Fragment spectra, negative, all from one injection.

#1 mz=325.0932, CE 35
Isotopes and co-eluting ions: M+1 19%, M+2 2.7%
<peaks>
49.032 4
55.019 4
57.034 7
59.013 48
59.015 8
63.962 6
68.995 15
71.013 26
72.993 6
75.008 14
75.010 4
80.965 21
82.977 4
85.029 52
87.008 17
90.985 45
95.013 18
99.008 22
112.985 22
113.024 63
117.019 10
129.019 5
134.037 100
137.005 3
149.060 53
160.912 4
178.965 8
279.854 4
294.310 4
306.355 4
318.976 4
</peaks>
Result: Ion C15H17O8-, likely [M-H]- of C15H18O8; structure open. Likely class: Organooxygen compounds. RT 7.2 min.
Possible structures for C15H18O8 [M-H]- (probability): 4-vinylguaiacol glucuronide, C=Cc1ccc(OC2OC(C(=O)O)C(O)C(O)C2O)c(OC)c1, p=17%; other, p=83%
Assigned peaks: 57.034 C3H5O-; 59.013 C2H3O2-; 71.013 C3H3O2-; 72.993 C2HO3-; 75.008 C2H3O3-; 85.029 C4H5O2-; 87.008 C3H3O3-; 95.013 C5H3O2-; 99.008 C4H3O3-; 113.024 C5H5O3-; 117.019 C4H5O4-; 129.019 C5H5O4-; 134.037 C8H6O2-•; 149.060 C9H9O2-

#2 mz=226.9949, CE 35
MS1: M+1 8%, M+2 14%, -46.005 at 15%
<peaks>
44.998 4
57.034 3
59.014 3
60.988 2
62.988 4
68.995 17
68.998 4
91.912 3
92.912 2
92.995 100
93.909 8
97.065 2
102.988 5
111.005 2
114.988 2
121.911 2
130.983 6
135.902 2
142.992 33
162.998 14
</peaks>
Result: The ion is C5H2F7O2-. RT 7.2 min.
Assigned peaks: 68.995 CF3-; 92.995 C3F3-; 142.992 C4F5-; 162.998 C4HF6-

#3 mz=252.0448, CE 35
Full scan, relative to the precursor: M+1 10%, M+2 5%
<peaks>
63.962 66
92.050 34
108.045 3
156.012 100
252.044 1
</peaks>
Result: Ion C10H10N3O3S-, likely [M-H]- of C10H11N3O3S; structure open. Likely class: Benzene and substituted derivatives. RT 7.2 min.
Assigned peaks: 92.050 C6H6N-; 156.012 C6H6NO2S-; 252.044 C10H10N3O3S- (precursor)

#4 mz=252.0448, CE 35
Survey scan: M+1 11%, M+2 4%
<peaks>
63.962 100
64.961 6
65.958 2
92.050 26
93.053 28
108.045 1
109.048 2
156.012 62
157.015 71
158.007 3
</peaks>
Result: Ion C10H10N3O3S-, likely [M-H]- of C10H11N3O3S; structure open. Likely class: Benzene and substituted derivatives. RT 7.2 min.
Assigned peaks: 92.050 C6H6N-; 156.012 C6H6NO2S-

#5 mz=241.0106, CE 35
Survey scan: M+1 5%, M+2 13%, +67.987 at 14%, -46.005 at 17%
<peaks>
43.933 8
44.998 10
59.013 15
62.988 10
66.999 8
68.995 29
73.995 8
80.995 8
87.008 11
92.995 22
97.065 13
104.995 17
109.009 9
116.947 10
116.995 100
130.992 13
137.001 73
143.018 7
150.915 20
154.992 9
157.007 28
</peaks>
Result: The ion is C6H4F7O2-. RT 7.3 min.
Assigned peaks: 44.998 CHO2-; 59.013 C2H3O2-; 62.988 CFO2-; 66.999 C4F-; 68.995 CF3-; 80.995 C2F3-; 92.995 C3F3-; 104.995 C4F3-; 116.995 C5F3-; 137.001 C5HF4-; 154.992 C5F5-; 157.007 C5H2F5-

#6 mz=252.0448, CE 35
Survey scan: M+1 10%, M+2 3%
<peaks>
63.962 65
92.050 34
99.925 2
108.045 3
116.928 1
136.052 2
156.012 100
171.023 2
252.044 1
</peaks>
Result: The ion is C10H10N3O3S-. Likely class: Benzene and substituted derivatives. RT 7.3 min.
Assigned peaks: 92.050 C6H6N-; 156.012 C6H6NO2S-; 252.044 C10H10N3O3S- (precursor)

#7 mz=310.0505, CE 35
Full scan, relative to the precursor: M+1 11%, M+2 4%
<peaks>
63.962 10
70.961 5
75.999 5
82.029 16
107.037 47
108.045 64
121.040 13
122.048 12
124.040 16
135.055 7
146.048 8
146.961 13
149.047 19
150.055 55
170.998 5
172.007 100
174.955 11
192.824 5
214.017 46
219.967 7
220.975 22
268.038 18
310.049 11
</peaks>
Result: Ion C12H12N3O5S-, likely [M-H]- of C12H13N3O5S; structure open. Likely class: Benzene and substituted derivatives. RT 7.3 min.
Possible structures for C12H13N3O5S [M-H]- (probability): CC(=O)Nc1ccc(S(=O)(=O)Nc2cc(C)on2)cc1O (in silico), p=9%; CC(=O)Nc1cc(S(=O)(=O)Nc2cc(C)on2)ccc1O (in silico), p=4%; other, p=87%
Assigned peaks: 82.029 C4H4NO-; 107.037 C6H5NO-•; 108.045 C6H6NO-; 121.040 C6H5N2O-; 122.048 C6H6N2O-•; 124.040 C6H6NO2-; 135.055 C7H7N2O-; 149.047 C8H7NO2-•; 150.055 C8H8NO2-; 172.007 C6H6NO3S-; 214.017 C8H8NO4S-; 268.038 C10H10N3O4S-; 310.049 C12H12N3O5S- (precursor)

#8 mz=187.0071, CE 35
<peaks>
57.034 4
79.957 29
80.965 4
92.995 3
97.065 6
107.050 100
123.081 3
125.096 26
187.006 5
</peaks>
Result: Ion C7H7O4S-, likely [M-H]- of C7H8O4S; structure open. Likely class: Organic sulfuric acids and derivatives. RT 7.3 min.
Possible structures for C7H8O4S [M-H]- (probability): o-cresol sulfate, Cc1ccccc1OS(=O)(=O)O, p=10%; p-Cresol sulfate, Cc1ccc(OS(=O)(=O)O)cc1, p=9%; (3-methylphenyl) hydrogen sulfate, Cc1cccc(OS(=O)(=O)O)c1, p=4%; other, p=77%
Assigned peaks: 80.965 HO3S-; 107.050 C7H7O-; 187.006 C7H7O4S- (precursor)

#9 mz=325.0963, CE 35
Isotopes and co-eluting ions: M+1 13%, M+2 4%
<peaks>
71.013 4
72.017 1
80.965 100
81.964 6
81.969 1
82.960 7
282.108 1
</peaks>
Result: Ion C12H21O8S-, likely [M-H]- of C12H22O8S; structure open. RT 7.3 min.
Assigned peaks: 71.013 C3H3O2-; 80.965 HO3S-

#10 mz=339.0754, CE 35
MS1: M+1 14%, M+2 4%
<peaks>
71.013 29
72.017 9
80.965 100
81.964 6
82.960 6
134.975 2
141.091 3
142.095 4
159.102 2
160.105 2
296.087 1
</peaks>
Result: Ion C12H19O9S-, likely [M-H]- of C12H20O9S; structure open. Likely class: Fatty Acyls. RT 7.3 min.
Assigned peaks: 71.013 C3H3O2-; 80.965 HO3S-

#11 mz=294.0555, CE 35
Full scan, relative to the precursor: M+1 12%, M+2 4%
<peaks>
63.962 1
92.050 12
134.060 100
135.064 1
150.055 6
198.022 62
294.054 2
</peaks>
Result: The ion is C12H12N3O4S-. RT 7.3 min.
Assigned peaks: 92.050 C6H6N-; 134.060 C8H8NO-; 150.055 C8H8NO2-; 198.022 C8H8NO3S-; 294.054 C12H12N3O4S- (precursor)

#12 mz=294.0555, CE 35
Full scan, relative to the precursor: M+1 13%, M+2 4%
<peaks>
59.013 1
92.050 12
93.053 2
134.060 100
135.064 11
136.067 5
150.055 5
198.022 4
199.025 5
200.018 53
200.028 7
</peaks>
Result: Acetyl-sulfamethoxazole, CC(=O)Nc1ccc(S(=O)(=O)Nc2cc(C)on2)cc1 or a close isomer (C12H13N3O4S, [M-H]-). Likely class: Benzene and substituted derivatives. RT 7.4 min.
Possible structures for C12H13N3O4S [M-H]- (probability): Acetyl-sulfamethoxazole, CC(=O)Nc1ccc(S(=O)(=O)Nc2cc(C)on2)cc1, p=49%; other, p=51%
Assigned peaks: 92.050 C6H6N-; 134.060 C8H8NO-; 150.055 C8H8NO2-; 200.028 C10H6N3S-

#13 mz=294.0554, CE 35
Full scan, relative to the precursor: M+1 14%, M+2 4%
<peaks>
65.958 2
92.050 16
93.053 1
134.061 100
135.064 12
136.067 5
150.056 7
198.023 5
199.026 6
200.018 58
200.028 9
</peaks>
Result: Acetyl-sulfamethoxazole, CC(=O)Nc1ccc(S(=O)(=O)Nc2cc(C)on2)cc1 or a close isomer (C12H13N3O4S, [M-H]-). RT 7.4 min.
Possible structures for C12H13N3O4S [M-H]- (probability): Acetyl-sulfamethoxazole, CC(=O)Nc1ccc(S(=O)(=O)Nc2cc(C)on2)cc1, p=49%; other, p=51%
Assigned peaks: 92.050 C6H6N-; 134.061 C8H8NO-; 150.056 C8H8NO2-; 198.023 C8H8NO3S-; 200.028 C10H6N3S-

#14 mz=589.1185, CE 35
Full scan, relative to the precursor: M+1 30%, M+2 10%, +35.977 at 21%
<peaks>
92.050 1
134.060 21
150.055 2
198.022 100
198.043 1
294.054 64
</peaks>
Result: The ion is C24H25N6O8S2-. Likely class: Benzene and substituted derivatives. RT 7.4 min.
Assigned peaks: 134.060 C8H8NO-; 198.022 C8H8NO3S-

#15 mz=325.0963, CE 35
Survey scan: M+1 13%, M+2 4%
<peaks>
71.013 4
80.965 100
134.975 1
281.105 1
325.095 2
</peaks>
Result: Ion C12H21O8S-, likely [M-H]- of C12H22O8S; structure open. RT 7.4 min.
Assigned peaks: 80.965 HO3S-; 325.095 C12H21O8S- (precursor)

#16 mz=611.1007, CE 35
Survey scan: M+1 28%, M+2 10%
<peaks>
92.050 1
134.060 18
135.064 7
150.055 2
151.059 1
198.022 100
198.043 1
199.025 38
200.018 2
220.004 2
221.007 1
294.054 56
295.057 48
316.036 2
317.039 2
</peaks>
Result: The ion is C24H24N6NaO8S2-. This ion alone may not settle the call. RT 7.4 min.
Assigned peaks: 134.060 C8H8NO-; 198.022 C8H8NO3S-

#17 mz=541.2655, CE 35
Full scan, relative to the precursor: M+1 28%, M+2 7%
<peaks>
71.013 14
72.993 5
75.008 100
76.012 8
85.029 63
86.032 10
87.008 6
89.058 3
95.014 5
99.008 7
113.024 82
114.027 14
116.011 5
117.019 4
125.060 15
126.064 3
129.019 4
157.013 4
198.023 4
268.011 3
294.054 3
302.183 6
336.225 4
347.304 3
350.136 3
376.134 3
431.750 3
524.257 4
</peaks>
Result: The ion is C27H41O11-. Likely class: Steroids and steroid derivatives. RT 7.4 min.
Assigned peaks: 71.013 C3H3O2-; 72.993 C2HO3-; 75.008 C2H3O3-; 85.029 C4H5O2-; 87.008 C3H3O3-; 95.014 C5H3O2-; 99.008 C4H3O3-; 113.024 C5H5O3-; 125.060 C7H9O2-; 129.019 C5H5O4-

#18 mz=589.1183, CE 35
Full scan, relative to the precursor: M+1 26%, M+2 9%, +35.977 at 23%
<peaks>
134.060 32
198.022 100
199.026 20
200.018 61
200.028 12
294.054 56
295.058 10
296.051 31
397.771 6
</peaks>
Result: The ion is C24H25N6O8S2-. This ion alone may not settle the call. RT 7.4 min.
Assigned peaks: 134.060 C8H8NO-; 198.022 C8H8NO3S-

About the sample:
Source: Homo sapiens
MS platform: Thermo Orbitrap Fusion Lumos Tribrid
Treatment: CD19 CAR T cell therapy
Method: reversed-phase negative
Clinical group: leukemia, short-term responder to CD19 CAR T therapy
Time: day 28 after CAR T infusion
Material: bone marrow serum
Sample: sample source: Bone marrow serum
Study: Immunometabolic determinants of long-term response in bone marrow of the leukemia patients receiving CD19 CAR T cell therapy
